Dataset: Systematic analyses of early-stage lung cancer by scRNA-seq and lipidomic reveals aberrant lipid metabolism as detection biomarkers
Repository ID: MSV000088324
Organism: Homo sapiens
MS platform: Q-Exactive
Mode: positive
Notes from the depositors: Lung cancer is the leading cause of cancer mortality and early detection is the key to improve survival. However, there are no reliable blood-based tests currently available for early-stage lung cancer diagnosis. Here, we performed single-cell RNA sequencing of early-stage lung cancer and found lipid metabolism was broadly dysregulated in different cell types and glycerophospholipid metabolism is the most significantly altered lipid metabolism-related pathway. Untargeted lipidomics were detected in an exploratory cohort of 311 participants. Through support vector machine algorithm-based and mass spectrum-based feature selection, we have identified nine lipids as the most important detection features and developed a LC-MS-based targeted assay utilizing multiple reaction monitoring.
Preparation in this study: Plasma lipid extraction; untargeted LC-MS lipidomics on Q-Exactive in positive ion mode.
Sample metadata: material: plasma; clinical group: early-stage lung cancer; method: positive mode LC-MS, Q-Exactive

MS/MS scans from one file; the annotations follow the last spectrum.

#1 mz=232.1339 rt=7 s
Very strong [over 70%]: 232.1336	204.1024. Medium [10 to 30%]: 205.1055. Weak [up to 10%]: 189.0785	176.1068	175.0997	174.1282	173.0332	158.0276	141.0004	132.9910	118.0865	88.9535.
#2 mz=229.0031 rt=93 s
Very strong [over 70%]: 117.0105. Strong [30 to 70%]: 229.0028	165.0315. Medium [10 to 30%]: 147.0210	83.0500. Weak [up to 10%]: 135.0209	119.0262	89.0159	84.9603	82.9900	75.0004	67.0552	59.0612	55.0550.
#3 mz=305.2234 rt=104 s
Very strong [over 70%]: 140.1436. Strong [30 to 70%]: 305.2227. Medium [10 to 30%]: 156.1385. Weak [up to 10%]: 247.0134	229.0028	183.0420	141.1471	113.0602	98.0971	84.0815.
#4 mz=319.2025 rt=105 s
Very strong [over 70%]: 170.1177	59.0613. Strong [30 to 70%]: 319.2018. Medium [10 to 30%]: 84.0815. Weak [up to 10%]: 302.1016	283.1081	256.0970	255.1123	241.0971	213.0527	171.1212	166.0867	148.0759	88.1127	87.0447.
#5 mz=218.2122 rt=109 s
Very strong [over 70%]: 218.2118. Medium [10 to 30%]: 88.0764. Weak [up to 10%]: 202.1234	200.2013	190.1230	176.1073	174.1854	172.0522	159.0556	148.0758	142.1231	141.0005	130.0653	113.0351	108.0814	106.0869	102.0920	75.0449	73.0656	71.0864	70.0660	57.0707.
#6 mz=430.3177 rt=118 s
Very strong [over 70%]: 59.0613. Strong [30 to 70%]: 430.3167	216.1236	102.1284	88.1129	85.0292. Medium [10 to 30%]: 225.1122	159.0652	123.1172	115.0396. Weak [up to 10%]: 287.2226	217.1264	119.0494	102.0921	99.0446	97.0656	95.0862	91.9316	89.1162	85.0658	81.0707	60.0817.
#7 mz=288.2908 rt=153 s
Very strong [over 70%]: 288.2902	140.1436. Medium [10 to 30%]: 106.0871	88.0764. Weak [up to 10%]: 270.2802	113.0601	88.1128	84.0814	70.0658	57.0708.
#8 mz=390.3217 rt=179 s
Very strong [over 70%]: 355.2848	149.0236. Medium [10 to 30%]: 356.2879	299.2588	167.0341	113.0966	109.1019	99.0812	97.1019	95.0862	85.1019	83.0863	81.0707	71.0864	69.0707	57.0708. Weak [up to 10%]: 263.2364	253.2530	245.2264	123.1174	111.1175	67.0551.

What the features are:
1 (232.1339): Composition C14H18NO2+; not identified further.
Peak formulas, by exact mass: 232.1336 precursor; 204.1024 C12H14NO2+ (C2H4 lost); 176.1068 C11H14NO+ (C3H4O lost); 174.1282 C12H16N+ (C2H2O2 lost); 118.0865 C5H12NO2+
2 (229.0031): Composition C5H11O6P2+; not identified further. Another ion of the same compound would help confirm this.
Peak formulas, by exact mass: 229.0028 precursor; 147.0210 C5H8O3P+ (H3O3P lost); 135.0209 C4H8O3P+ (CH3O3P lost); 83.0500 C5H7O+; 82.9900 H4O3P+; 67.0552 C5H7+
3 (305.2234): Likely formula C18H28N2O2 ([M+H]+, ion C18H29N2O2+).
Chance of each structure for C18H28N2O2 [M+H]+: 14% CCCCN1CCCCC1C(=O)Nc1c(C)cc(O)cc1C; 14% CCCC[N+]1([O-])CCCCC1C(=O)Nc1c(C)cccc1C; 6% CCCCN1CCCCC1C(=O)Nc1c(C)ccc(O)c1C; 66% other
Peak formulas, by exact mass: 305.2227 precursor; 156.1385 C9H18NO+; 140.1436 C9H18N+
4 (319.2025): Likely formula C18H26N2O3 ([M+H]+, ion C18H27N2O3+). Estimated probability 0.93.
Chance of each structure for C18H26N2O3 [M+H]+: 6% CC(=O)OCCN1CCCCC1C(=O)Nc1c(C)cccc1C (in silico); 6% 4-[4-(N-propanoylanilino)piperidin-1-yl]butanoic acid, CCC(=O)N(c1ccccc1)C1CCN(CCCC(=O)O)CC1; 4% Cc1cccc(C)c1NC(=O)C1CCCCN1CCCC(=O)O (in silico); 84% other
Peak formulas, by exact mass: 319.2018 precursor; 170.1177 C9H16NO2+; 87.0447 C4H7O2+; 84.0815 C5H10N+; 59.0613 C2H7N2+
5 (218.2122): Likely formula C12H27NO2 ([M+H]+, ion C12H28NO2+). Likely class: Organonitrogen compounds.
Chance of each structure for C12H27NO2 [M+H]+: 44% 2-[2-hydroxyethyl(octyl)amino]ethanol, CCCCCCCCN(CCO)CCO; 56% other
Peak formulas, by exact mass: 218.2118 precursor; 200.2013 C12H26NO+ (H2O lost); 174.1854 C10H24NO+ (C2H4O lost); 106.0869 C4H12NO2+; 102.0920 C5H12NO+; 88.0764 C4H10NO+; 75.0449 C3H7O2+; 73.0656 C4H9O+; 71.0864 C5H11+; 70.0660 C4H8N+; 57.0707 C4H9+
6 (430.3177): Level 3: CAR 16:1;O2 | C23H43NO6 | [M+H]+. Only the carbons, unsaturation and extra oxygens of the chain are known.
Peak formulas, by exact mass: 430.3167 precursor; 287.2226 C16H31O4+; 225.1122 C12H17O4+; 216.1236 C10H18NO4+; 159.0652 C7H11O4+; 123.1172 C9H15+; 115.0396 C5H7O3+; 102.1284 C6H16N+; 102.0921 C5H12NO+; 99.0446 C5H7O2+; 88.1129 C5H14N+; 85.0658 C5H9O+; 85.0292 C4H5O2+; 81.0707 C6H9+; 60.0817 C3H10N+
7 (288.2908): Composition C17H38NO2+; not identified further.
Peak formulas, by exact mass: 288.2902 precursor; 270.2802 C17H36NO+ (H2O lost); 57.0708 C4H9+
8 (390.3217): Likely formula C21H40O5 ([M+NH4]+, ion C21H44NO5+). Estimated probability 0.99.
Peak formulas, by exact mass: 355.2848 C21H39O4+ (H2O + NH3 lost); 299.2588 C18H35O3+ (C3H9NO2 lost); 263.2364 C18H31O+; 253.2530 C17H33O+; 245.2264 C18H29+; 123.1174 C9H15+; 113.0966 C7H13O+; 111.1175 C8H15+; 109.1019 C8H13+; 99.0812 C6H11O+; 97.1019 C7H13+; 95.0862 C7H11+; 85.1019 C6H13+; 83.0863 C6H11+; 81.0707 C6H9+; 71.0864 C5H11+; 69.0707 C5H9+; 67.0551 C5H7+; 57.0708 C4H9+
